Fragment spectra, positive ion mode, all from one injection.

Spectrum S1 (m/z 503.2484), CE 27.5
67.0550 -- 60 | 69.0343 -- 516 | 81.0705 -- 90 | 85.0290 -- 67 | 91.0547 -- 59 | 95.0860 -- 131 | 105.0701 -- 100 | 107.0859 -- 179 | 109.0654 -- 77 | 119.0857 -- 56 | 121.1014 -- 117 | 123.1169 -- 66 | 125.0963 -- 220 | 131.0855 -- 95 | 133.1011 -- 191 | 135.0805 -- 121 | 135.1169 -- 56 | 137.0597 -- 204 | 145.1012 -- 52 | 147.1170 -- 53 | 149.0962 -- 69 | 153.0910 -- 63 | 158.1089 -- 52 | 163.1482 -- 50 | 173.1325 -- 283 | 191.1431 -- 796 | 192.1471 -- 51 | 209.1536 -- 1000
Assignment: Composition C24H39O11+; not identified further. Confidence 1.00.
Peak formulas, by exact mass: m/z 209.1536 C13H21O2+; m/z 191.1431 C13H19O+; m/z 173.1325 C13H17+; m/z 163.1482 C12H19+; m/z 153.0910 C9H13O2+; m/z 149.0962 C10H13O+; m/z 147.1170 C11H15+; m/z 145.1012 C11H13+; m/z 137.0597 C8H9O2+; m/z 135.1169 C10H15+; m/z 135.0805 C9H11O+; m/z 133.1011 C10H13+; m/z 131.0855 C10H11+; m/z 125.0963 C8H13O+; m/z 123.1169 C9H15+; m/z 121.1014 C9H13+; m/z 119.0857 C9H11+; m/z 109.0654 C7H9O+; m/z 107.0859 C8H11+; m/z 105.0701 C8H9+; m/z 95.0860 C7H11+; m/z 91.0547 C7H7+; m/z 85.0290 C4H5O2+; m/z 81.0705 C6H9+; m/z 69.0343 C4H5O+; m/z 67.0550 C5H7+

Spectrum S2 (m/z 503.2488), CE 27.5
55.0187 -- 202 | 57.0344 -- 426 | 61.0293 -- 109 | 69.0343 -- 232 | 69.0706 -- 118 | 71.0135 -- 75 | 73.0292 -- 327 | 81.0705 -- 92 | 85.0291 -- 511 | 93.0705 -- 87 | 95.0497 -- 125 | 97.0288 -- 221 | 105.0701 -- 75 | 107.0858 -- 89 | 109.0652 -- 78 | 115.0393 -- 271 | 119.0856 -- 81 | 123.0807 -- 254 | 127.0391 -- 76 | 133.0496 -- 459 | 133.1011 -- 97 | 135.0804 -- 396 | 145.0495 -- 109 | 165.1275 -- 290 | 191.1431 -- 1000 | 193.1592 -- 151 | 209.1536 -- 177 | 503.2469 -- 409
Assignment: Composition C24H39O11+; not identified further. Confidence 0.99.
Peak formulas, by exact mass: m/z 503.2469 precursor; m/z 209.1536 C13H21O2+; m/z 193.1592 C13H21O+; m/z 191.1431 C13H19O+; m/z 165.1275 C11H17O+; m/z 145.0495 C6H9O4+; m/z 135.0804 C9H11O+; m/z 133.1011 C10H13+; m/z 133.0496 C5H9O4+; m/z 127.0391 C6H7O3+; m/z 123.0807 C8H11O+; m/z 119.0856 C9H11+; m/z 115.0393 C5H7O3+; m/z 109.0652 C7H9O+; m/z 107.0858 C8H11+; m/z 105.0701 C8H9+; m/z 97.0288 C5H5O2+; m/z 95.0497 C6H7O+; m/z 93.0705 C7H9+; m/z 85.0291 C4H5O2+; m/z 81.0705 C6H9+; m/z 73.0292 C3H5O2+; m/z 71.0135 C3H3O2+; m/z 69.0706 C5H9+; m/z 69.0343 C4H5O+; m/z 61.0293 C2H5O2+; m/z 57.0344 C3H5O+; m/z 55.0187 C3H3O+

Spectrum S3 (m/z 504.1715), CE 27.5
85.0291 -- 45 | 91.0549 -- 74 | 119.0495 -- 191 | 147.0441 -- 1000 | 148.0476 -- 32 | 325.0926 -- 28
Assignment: C21H30NO13+; most likely C21H26O13 as [M+NH4]+. No structure assigned. Confidence 0.98.
Peak formulas, by exact mass: m/z 147.0441 C9H7O2+; m/z 119.0495 C8H7O+; m/z 91.0549 C7H7+; m/z 85.0291 C4H5O2+

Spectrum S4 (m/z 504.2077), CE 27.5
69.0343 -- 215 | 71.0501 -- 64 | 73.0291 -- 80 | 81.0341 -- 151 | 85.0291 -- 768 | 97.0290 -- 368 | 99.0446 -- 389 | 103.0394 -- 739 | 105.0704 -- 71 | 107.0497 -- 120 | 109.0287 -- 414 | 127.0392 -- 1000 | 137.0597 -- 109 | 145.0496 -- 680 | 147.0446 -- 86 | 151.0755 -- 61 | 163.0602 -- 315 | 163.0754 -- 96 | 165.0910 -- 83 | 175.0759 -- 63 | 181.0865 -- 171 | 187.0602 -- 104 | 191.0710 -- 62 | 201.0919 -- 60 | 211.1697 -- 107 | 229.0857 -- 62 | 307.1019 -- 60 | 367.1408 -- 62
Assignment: C22H34NO12+; most likely C22H30O12 as [M+NH4]+. No structure assigned. Confidence 0.96.
Peak formulas, by exact mass: m/z 307.1019 C12H19O9+; m/z 229.0857 C14H13O3+; m/z 211.1697 C13H23O2+; m/z 201.0919 C13H13O2+; m/z 191.0710 C11H11O3+; m/z 187.0602 C8H11O5+; m/z 181.0865 C10H13O3+; m/z 175.0759 C11H11O2+; m/z 165.0910 C10H13O2+; m/z 163.0754 C10H11O2+; m/z 163.0602 C6H11O5+; m/z 151.0755 C9H11O2+; m/z 147.0446 C9H7O2+; m/z 145.0496 C6H9O4+; m/z 137.0597 C8H9O2+; m/z 127.0392 C6H7O3+; m/z 109.0287 C6H5O2+; m/z 107.0497 C7H7O+; m/z 105.0704 C8H9+; m/z 103.0394 C4H7O3+; m/z 99.0446 C5H7O2+; m/z 97.0290 C5H5O2+; m/z 85.0291 C4H5O2+; m/z 81.0341 C5H5O+; m/z 73.0291 C3H5O2+; m/z 71.0501 C4H7O+; m/z 69.0343 C4H5O+

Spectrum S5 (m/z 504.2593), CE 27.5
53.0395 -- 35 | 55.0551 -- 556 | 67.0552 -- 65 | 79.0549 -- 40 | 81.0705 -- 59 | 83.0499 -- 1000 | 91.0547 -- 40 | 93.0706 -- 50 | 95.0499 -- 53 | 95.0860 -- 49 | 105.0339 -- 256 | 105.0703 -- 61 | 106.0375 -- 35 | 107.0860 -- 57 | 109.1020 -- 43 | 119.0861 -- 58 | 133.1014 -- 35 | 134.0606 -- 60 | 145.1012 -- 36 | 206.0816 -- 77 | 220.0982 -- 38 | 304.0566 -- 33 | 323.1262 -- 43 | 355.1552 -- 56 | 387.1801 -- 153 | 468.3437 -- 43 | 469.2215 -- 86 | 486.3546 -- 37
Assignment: C27H38NO8+; most likely C27H34O8 as [M+NH4]+. No structure assigned. Confidence 0.99.
Peak formulas, by exact mass: m/z 469.2215 C27H33O7+ loss of H2O + NH3; m/z 387.1801 C22H27O6+; m/z 355.1552 C21H23O5+; m/z 206.0816 C11H12NO3+; m/z 119.0861 C9H11+; m/z 109.1020 C8H13+; m/z 107.0860 C8H11+; m/z 105.0703 C8H9+; m/z 105.0339 C7H5O+; m/z 95.0860 C7H11+; m/z 95.0499 C6H7O+; m/z 93.0706 C7H9+; m/z 91.0547 C7H7+; m/z 83.0499 C5H7O+; m/z 81.0705 C6H9+; m/z 79.0549 C6H7+; m/z 67.0552 C5H7+; m/z 55.0551 C4H7+

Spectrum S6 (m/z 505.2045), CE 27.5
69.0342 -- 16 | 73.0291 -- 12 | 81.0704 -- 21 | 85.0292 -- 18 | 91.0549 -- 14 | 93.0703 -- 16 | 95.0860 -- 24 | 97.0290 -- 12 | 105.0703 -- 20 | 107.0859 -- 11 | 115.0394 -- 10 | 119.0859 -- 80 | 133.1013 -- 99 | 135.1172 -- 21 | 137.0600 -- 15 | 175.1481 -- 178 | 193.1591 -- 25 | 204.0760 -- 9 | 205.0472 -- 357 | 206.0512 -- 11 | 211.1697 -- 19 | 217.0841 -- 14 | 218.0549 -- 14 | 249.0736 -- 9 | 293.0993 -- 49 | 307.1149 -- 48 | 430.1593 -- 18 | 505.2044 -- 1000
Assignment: C24H34NaO10+; most likely C24H34O10 as [M+Na]+. No structure assigned. Confidence 0.96.
Peak formulas, by exact mass: m/z 505.2044 precursor; m/z 307.1149 C14H20NaO6+; m/z 293.0993 C13H18NaO6+; m/z 211.1697 C13H23O2+; m/z 205.0472 C9H10NaO4+; m/z 193.1591 C13H21O+; m/z 175.1481 C13H19+; m/z 137.0600 C8H9O2+; m/z 135.1172 C10H15+; m/z 133.1013 C10H13+; m/z 119.0859 C9H11+; m/z 105.0703 C8H9+; m/z 95.0860 C7H11+; m/z 93.0703 C7H9+; m/z 85.0292 C4H5O2+; m/z 81.0704 C6H9+; m/z 69.0342 C4H5O+
Ranked candidates for C24H34O10 [M+Na]+: COc1cc(C(O)C(CO)Oc2c(OC)cc(CCCO)cc2OC)ccc1OC(CO)CO 0.07; COc1cc(CCCO)cc(OC(CO)C(O)c2cc(OC)c(OC(CO)CO)c(OC)c2)c1 0.03; not listed 0.90

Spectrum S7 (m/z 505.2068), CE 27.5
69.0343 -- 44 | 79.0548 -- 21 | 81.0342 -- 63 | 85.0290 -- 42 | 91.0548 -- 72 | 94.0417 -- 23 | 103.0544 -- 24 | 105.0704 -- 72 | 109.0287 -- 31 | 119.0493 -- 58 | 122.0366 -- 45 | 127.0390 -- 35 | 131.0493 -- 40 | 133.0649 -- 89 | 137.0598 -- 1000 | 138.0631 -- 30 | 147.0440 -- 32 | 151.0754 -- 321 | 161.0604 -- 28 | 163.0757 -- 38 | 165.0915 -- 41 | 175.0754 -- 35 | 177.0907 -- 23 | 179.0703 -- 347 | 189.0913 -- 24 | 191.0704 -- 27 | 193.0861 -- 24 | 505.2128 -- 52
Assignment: Composition C26H33O10+; not identified further. Confidence 0.98.
Peak formulas, by exact mass: m/z 505.2128 precursor; m/z 179.0703 C10H11O3+; m/z 165.0915 C10H13O2+; m/z 151.0754 C9H11O2+; m/z 137.0598 C8H9O2+; m/z 133.0649 C9H9O+; m/z 131.0493 C9H7O+; m/z 119.0493 C8H7O+; m/z 105.0704 C8H9+; m/z 91.0548 C7H7+; m/z 85.0290 C4H5O2+; m/z 81.0342 C5H5O+; m/z 69.0343 C4H5O+

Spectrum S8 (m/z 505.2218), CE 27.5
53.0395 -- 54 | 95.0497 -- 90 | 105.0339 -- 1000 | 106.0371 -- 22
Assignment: Composition C30H33O7+; not identified further. Likely class: Tannins. Confidence 0.96.
Peak formulas, by exact mass: m/z 105.0339 C7H5O+; m/z 95.0497 C6H7O+; m/z 53.0395 C4H5+

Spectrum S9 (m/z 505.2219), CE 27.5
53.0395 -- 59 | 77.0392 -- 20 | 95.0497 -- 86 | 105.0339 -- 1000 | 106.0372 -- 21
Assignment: Composition C30H33O7+; not identified further. Confidence 0.96.
Peak formulas, by exact mass: m/z 105.0339 C7H5O+; m/z 95.0497 C6H7O+; m/z 53.0395 C4H5+

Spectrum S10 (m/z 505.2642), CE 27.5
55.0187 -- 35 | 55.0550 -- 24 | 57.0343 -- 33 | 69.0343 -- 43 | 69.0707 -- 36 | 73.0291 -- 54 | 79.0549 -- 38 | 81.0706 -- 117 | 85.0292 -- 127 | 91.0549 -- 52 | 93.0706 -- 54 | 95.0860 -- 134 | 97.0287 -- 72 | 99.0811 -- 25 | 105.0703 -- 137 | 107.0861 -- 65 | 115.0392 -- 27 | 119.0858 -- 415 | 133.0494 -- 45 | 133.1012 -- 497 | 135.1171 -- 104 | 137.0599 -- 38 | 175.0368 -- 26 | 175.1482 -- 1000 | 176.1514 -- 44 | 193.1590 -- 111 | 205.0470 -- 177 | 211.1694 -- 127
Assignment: Composition C24H41O11+; not identified further. Confidence 0.98.
Peak formulas, by exact mass: m/z 211.1694 C13H23O2+; m/z 193.1590 C13H21O+; m/z 175.1482 C13H19+; m/z 135.1171 C10H15+; m/z 133.1012 C10H13+; m/z 133.0494 C5H9O4+; m/z 119.0858 C9H11+; m/z 107.0861 C8H11+; m/z 105.0703 C8H9+; m/z 97.0287 C5H5O2+; m/z 95.0860 C7H11+; m/z 93.0706 C7H9+; m/z 91.0549 C7H7+; m/z 85.0292 C4H5O2+; m/z 81.0706 C6H9+; m/z 73.0291 C3H5O2+; m/z 69.0343 C4H5O+

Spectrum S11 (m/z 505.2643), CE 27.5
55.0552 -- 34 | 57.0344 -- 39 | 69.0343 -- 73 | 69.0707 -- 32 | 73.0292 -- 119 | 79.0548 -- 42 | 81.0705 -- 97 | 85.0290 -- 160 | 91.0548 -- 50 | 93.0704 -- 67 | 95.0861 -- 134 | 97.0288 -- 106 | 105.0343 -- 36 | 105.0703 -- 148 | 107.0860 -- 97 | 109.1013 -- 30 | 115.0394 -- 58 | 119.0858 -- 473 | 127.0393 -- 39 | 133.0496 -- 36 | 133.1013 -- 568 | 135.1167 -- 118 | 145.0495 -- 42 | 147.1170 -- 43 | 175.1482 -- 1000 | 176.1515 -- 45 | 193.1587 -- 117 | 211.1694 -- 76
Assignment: Composition C24H41O11+; not identified further. Confidence 0.98.
Peak formulas, by exact mass: m/z 211.1694 C13H23O2+; m/z 193.1587 C13H21O+; m/z 175.1482 C13H19+; m/z 147.1170 C11H15+; m/z 145.0495 C6H9O4+; m/z 135.1167 C10H15+; m/z 133.1013 C10H13+; m/z 119.0858 C9H11+; m/z 115.0394 C5H7O3+; m/z 107.0860 C8H11+; m/z 105.0703 C8H9+; m/z 97.0288 C5H5O2+; m/z 95.0861 C7H11+; m/z 93.0704 C7H9+; m/z 91.0548 C7H7+; m/z 85.0290 C4H5O2+; m/z 81.0705 C6H9+; m/z 79.0548 C6H7+; m/z 73.0292 C3H5O2+; m/z 69.0343 C4H5O+

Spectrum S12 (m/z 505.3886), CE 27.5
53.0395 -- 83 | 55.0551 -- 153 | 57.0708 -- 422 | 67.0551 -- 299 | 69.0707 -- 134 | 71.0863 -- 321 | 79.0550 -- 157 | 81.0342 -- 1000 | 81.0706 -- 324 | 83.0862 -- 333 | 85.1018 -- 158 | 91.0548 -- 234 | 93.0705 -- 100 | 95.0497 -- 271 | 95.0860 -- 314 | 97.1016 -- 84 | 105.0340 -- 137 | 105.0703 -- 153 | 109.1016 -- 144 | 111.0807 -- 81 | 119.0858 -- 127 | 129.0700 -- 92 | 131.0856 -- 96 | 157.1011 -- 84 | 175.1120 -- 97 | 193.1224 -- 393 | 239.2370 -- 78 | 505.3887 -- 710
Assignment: Composition C31H53O5+; not identified further. Confidence 0.97.
Peak formulas, by exact mass: m/z 505.3887 precursor; m/z 239.2370 C16H31O+; m/z 193.1224 C12H17O2+; m/z 175.1120 C12H15O+; m/z 157.1011 C12H13+; m/z 131.0856 C10H11+; m/z 129.0700 C10H9+; m/z 119.0858 C9H11+; m/z 111.0807 C7H11O+; m/z 109.1016 C8H13+; m/z 105.0703 C8H9+; m/z 105.0340 C7H5O+; m/z 97.1016 C7H13+; m/z 95.0860 C7H11+; m/z 95.0497 C6H7O+; m/z 93.0705 C7H9+; m/z 91.0548 C7H7+; m/z 85.1018 C6H13+; m/z 83.0862 C6H11+; m/z 81.0706 C6H9+; m/z 81.0342 C5H5O+; m/z 79.0550 C6H7+; m/z 71.0863 C5H11+; m/z 69.0707 C5H9+; m/z 67.0551 C5H7+; m/z 57.0708 C4H9+; m/z 55.0551 C4H7+; m/z 53.0395 C4H5+

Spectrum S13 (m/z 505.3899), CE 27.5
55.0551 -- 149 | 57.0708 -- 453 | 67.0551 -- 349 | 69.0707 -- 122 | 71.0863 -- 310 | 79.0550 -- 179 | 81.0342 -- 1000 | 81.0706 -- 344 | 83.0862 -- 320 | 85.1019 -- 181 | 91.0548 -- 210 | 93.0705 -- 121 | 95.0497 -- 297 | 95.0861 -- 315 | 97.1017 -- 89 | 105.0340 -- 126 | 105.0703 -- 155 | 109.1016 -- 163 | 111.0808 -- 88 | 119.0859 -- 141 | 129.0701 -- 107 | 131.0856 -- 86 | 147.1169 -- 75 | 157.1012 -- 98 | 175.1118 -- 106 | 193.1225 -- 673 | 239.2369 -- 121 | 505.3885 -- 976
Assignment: Composition C31H53O5+; not identified further. Confidence 0.97.
Peak formulas, by exact mass: m/z 505.3885 precursor; m/z 239.2369 C16H31O+; m/z 193.1225 C12H17O2+; m/z 175.1118 C12H15O+; m/z 157.1012 C12H13+; m/z 147.1169 C11H15+; m/z 131.0856 C10H11+; m/z 129.0701 C10H9+; m/z 119.0859 C9H11+; m/z 111.0808 C7H11O+; m/z 109.1016 C8H13+; m/z 105.0703 C8H9+; m/z 105.0340 C7H5O+; m/z 97.1017 C7H13+; m/z 95.0861 C7H11+; m/z 95.0497 C6H7O+; m/z 93.0705 C7H9+; m/z 91.0548 C7H7+; m/z 85.1019 C6H13+; m/z 83.0862 C6H11+; m/z 81.0706 C6H9+; m/z 81.0342 C5H5O+; m/z 79.0550 C6H7+; m/z 71.0863 C5H11+; m/z 69.0707 C5H9+; m/z 67.0551 C5H7+; m/z 57.0708 C4H9+; m/z 55.0551 C4H7+

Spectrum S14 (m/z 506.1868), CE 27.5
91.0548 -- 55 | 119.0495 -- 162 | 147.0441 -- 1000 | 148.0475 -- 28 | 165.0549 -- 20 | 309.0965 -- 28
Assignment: C21H32NO13+; most likely C21H28O13 as [M+NH4]+. No structure assigned. Likely class: Cinnamic acids and derivatives. Confidence 0.98.
Peak formulas, by exact mass: m/z 147.0441 C9H7O2+; m/z 119.0495 C8H7O+; m/z 91.0548 C7H7+
Ranked candidates for C21H28O13 [M+NH4]+: O=C(C=Cc1ccc(OC2OC(CO)C(O)C(O)C2O)cc1)OC1OC(CO)C(O)C(O)C1O (in silico) 0.20; not listed 0.80

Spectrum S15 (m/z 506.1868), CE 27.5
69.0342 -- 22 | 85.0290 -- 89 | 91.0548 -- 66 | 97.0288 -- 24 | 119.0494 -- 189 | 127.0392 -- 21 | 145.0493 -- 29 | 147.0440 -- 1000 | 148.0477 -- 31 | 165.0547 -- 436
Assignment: C21H32NO13+; most likely C21H28O13 as [M+NH4]+. No structure assigned. Confidence 1.00.
Peak formulas, by exact mass: m/z 165.0547 C9H9O3+; m/z 147.0440 C9H7O2+; m/z 119.0494 C8H7O+; m/z 91.0548 C7H7+; m/z 85.0290 C4H5O2+
Ranked candidates for C21H28O13 [M+NH4]+: O=C(C=Cc1ccc(OC2OC(CO)C(O)C(O)C2O)cc1)OC1OC(CO)C(O)C(O)C1O (in silico) 0.20; not listed 0.80

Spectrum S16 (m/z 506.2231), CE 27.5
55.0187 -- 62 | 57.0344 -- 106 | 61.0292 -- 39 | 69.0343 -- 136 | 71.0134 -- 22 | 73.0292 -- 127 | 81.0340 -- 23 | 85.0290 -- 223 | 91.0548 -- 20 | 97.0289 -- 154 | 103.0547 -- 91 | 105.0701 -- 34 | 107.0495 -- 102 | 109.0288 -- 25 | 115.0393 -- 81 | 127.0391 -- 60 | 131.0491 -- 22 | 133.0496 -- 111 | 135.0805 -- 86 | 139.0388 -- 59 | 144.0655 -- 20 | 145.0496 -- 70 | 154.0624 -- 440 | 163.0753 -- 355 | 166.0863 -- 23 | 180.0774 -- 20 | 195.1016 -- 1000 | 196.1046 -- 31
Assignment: C22H36NO12+; most likely C22H32O12 as [M+NH4]+. No structure assigned. Likely class: Organooxygen compounds. Confidence 0.98.
Peak formulas, by exact mass: m/z 195.1016 C11H15O3+; m/z 163.0753 C10H11O2+; m/z 154.0624 C8H10O3+•; m/z 145.0496 C6H9O4+; m/z 139.0388 C7H7O3+; m/z 135.0805 C9H11O+; m/z 133.0496 C5H9O4+; m/z 127.0391 C6H7O3+; m/z 115.0393 C5H7O3+; m/z 107.0495 C7H7O+; m/z 103.0547 C8H7+; m/z 97.0289 C5H5O2+; m/z 85.0290 C4H5O2+; m/z 73.0292 C3H5O2+; m/z 69.0343 C4H5O+; m/z 57.0344 C3H5O+; m/z 55.0187 C3H3O+
Ranked candidates for C22H32O12 [M+NH4]+: C=CCc1cc(OC)c(OC2OC(COC3OCC(O)C(O)C3O)C(O)C(O)C2O)c(OC)c1 (in silico) 0.12; not listed 0.88

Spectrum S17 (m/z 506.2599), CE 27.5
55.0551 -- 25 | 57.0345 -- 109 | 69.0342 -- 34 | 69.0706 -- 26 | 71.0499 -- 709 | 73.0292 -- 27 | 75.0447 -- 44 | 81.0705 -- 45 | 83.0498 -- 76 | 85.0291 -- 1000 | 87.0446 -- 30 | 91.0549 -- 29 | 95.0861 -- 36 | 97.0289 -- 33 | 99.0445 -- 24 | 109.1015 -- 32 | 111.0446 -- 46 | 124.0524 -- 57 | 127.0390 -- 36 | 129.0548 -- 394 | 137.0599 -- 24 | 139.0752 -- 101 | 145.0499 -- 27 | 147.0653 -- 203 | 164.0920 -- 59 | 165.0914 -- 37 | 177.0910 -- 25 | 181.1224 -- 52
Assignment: C23H40NO11+; most likely C23H36O11 as [M+NH4]+. No structure assigned. Confidence 0.97.
Peak formulas, by exact mass: m/z 181.1224 C11H17O2+; m/z 164.0920 C6H14NO4+; m/z 147.0653 C6H11O4+; m/z 139.0752 C8H11O2+; m/z 129.0548 C6H9O3+; m/z 111.0446 C6H7O2+; m/z 85.0291 C4H5O2+; m/z 83.0498 C5H7O+; m/z 81.0705 C6H9+; m/z 75.0447 C3H7O2+; m/z 71.0499 C4H7O+; m/z 57.0345 C3H5O+

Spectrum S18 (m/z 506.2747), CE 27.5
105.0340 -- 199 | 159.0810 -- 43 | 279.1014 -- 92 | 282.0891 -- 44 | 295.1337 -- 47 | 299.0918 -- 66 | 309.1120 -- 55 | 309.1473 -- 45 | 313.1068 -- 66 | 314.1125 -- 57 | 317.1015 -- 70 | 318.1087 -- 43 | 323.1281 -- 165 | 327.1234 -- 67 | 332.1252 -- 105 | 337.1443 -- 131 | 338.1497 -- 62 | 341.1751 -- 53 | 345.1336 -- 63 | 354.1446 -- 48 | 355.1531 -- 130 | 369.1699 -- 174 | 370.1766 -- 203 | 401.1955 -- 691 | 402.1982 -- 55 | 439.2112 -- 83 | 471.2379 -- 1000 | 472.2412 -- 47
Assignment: Composition C27H40NO8+; not identified further. Confidence 0.98.
Peak formulas, by exact mass: m/z 471.2379 C27H35O7+ loss of H2O + NH3; m/z 439.2112 C26H31O6+ loss of CH9NO2; m/z 401.1955 C23H29O6+; m/z 345.1336 C19H21O6+; m/z 341.1751 C21H25O4+; m/z 332.1252 C18H20O6+•; m/z 317.1015 C17H17O6+; m/z 159.0810 C11H11O+; m/z 105.0340 C7H5O+

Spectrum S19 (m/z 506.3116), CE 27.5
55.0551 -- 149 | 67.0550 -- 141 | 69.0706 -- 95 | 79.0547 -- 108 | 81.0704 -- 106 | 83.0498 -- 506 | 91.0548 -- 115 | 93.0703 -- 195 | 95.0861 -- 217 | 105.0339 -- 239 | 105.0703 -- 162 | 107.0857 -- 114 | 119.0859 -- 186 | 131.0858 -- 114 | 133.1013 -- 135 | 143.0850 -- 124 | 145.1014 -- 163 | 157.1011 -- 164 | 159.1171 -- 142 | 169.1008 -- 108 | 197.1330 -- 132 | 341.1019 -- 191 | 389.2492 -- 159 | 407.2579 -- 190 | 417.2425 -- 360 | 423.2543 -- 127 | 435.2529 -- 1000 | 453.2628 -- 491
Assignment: C28H44NO7+; most likely C28H40O7 as [M+NH4]+. No structure assigned. Confidence 0.99.
Peak formulas, by exact mass: m/z 435.2529 C28H35O4+ loss of H9NO3; m/z 423.2543 C27H35O4+ loss of CH9NO3; m/z 417.2425 C28H33O3+ loss of H11NO4; m/z 407.2579 C27H35O3+ loss of CH9NO4; m/z 389.2492 C27H33O2+; m/z 197.1330 C15H17+; m/z 169.1008 C13H13+; m/z 159.1171 C12H15+; m/z 157.1011 C12H13+; m/z 145.1014 C11H13+; m/z 143.0850 C11H11+; m/z 133.1013 C10H13+; m/z 131.0858 C10H11+; m/z 119.0859 C9H11+; m/z 107.0857 C8H11+; m/z 105.0703 C8H9+; m/z 105.0339 C7H5O+; m/z 95.0861 C7H11+; m/z 93.0703 C7H9+; m/z 91.0548 C7H7+; m/z 83.0498 C5H7O+; m/z 81.0704 C6H9+; m/z 79.0547 C6H7+; m/z 69.0706 C5H9+; m/z 67.0550 C5H7+; m/z 55.0551 C4H7+
Ranked candidates for C28H40O7 [M+NH4]+: C=C1C(=O)OC2CC1(C)OCC2C1CCC2C3CC(O)C4(O)CCCC(=O)C4(C)C3CC(O)C12C (in silico) 0.13; CC1=C(CO)C(=O)OC(C(CO)C2CCC3C4CC(O)C5(O)CC=CC(=O)C5(C)C4CCC23C)C1 0.09; not listed 0.78

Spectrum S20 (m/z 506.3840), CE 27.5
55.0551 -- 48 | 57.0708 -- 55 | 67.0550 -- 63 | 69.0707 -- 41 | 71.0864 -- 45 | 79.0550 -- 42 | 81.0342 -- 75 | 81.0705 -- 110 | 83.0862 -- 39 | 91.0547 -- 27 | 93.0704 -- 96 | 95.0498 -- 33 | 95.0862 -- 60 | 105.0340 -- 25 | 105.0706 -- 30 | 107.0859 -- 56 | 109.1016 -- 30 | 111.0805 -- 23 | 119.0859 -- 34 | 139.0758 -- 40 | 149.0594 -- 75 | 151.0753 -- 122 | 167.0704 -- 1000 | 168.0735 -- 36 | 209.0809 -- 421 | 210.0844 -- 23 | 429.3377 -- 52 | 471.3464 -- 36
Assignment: C30H52NO5+; most likely C30H48O5 as [M+NH4]+. No structure assigned. Confidence 0.95.
Peak formulas, by exact mass: m/z 429.3377 C28H45O3+ loss of C2H7NO2; m/z 209.0809 C11H13O4+; m/z 167.0704 C9H11O3+; m/z 151.0753 C9H11O2+; m/z 149.0594 C9H9O2+; m/z 139.0758 C8H11O2+; m/z 107.0859 C8H11+; m/z 95.0862 C7H11+; m/z 93.0704 C7H9+; m/z 81.0705 C6H9+; m/z 81.0342 C5H5O+; m/z 79.0550 C6H7+; m/z 71.0864 C5H11+; m/z 69.0707 C5H9+; m/z 67.0550 C5H7+; m/z 57.0708 C4H9+; m/z 55.0551 C4H7+

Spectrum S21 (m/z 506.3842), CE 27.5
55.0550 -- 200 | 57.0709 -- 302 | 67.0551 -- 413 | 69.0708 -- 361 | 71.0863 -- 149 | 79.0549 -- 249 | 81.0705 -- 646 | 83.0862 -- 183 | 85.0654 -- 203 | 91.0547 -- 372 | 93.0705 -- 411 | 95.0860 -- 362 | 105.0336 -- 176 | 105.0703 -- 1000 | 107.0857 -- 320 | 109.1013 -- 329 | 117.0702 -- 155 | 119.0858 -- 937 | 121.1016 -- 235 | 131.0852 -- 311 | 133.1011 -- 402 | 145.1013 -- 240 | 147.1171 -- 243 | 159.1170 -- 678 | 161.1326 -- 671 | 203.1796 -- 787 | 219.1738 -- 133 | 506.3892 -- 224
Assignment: C30H52NO5+; most likely C30H48O5 as [M+NH4]+. No structure assigned. Confidence 0.96.
Peak formulas, by exact mass: m/z 506.3892 precursor; m/z 219.1738 C15H23O+; m/z 203.1796 C15H23+; m/z 161.1326 C12H17+; m/z 159.1170 C12H15+; m/z 147.1171 C11H15+; m/z 145.1013 C11H13+; m/z 133.1011 C10H13+; m/z 131.0852 C10H11+; m/z 121.1016 C9H13+; m/z 119.0858 C9H11+; m/z 117.0702 C9H9+; m/z 109.1013 C8H13+; m/z 107.0857 C8H11+; m/z 105.0703 C8H9+; m/z 105.0336 C7H5O+; m/z 95.0860 C7H11+; m/z 93.0705 C7H9+; m/z 91.0547 C7H7+; m/z 85.0654 C5H9O+; m/z 83.0862 C6H11+; m/z 81.0705 C6H9+; m/z 79.0549 C6H7+; m/z 71.0863 C5H11+; m/z 69.0708 C5H9+; m/z 67.0551 C5H7+; m/z 57.0709 C4H9+; m/z 55.0550 C4H7+

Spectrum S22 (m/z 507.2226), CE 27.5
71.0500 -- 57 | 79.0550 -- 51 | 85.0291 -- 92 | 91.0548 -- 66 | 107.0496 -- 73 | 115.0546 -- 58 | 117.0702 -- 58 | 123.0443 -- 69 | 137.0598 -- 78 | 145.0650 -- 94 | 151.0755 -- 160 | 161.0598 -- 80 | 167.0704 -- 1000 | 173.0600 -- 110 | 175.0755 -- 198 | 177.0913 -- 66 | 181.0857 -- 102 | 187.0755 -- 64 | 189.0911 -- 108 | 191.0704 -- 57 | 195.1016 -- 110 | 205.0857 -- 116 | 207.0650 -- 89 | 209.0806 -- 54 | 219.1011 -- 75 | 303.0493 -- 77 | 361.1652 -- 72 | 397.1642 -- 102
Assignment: Composition C26H35O10+; not identified further. Confidence 0.98.
Peak formulas, by exact mass: m/z 397.1642 C23H25O6+; m/z 361.1652 C20H25O6+; m/z 219.1011 C13H15O3+; m/z 209.0806 C11H13O4+; m/z 207.0650 C11H11O4+; m/z 205.0857 C12H13O3+; m/z 195.1016 C11H15O3+; m/z 191.0704 C11H11O3+; m/z 189.0911 C12H13O2+; m/z 187.0755 C12H11O2+; m/z 181.0857 C10H13O3+; m/z 177.0913 C11H13O2+; m/z 175.0755 C11H11O2+; m/z 173.0600 C11H9O2+; m/z 167.0704 C9H11O3+; m/z 161.0598 C10H9O2+; m/z 151.0755 C9H11O2+; m/z 145.0650 C10H9O+; m/z 137.0598 C8H9O2+; m/z 123.0443 C7H7O2+; m/z 117.0702 C9H9+; m/z 115.0546 C9H7+; m/z 107.0496 C7H7O+; m/z 91.0548 C7H7+; m/z 85.0291 C4H5O2+; m/z 79.0550 C6H7+; m/z 71.0500 C4H7O+

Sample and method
Source given for the study: Schisandra chinensis
Instrument: Q Exactive
Dataset: Reference metabolome of Schisandra chinensis, several tissues, redundant spectra removed
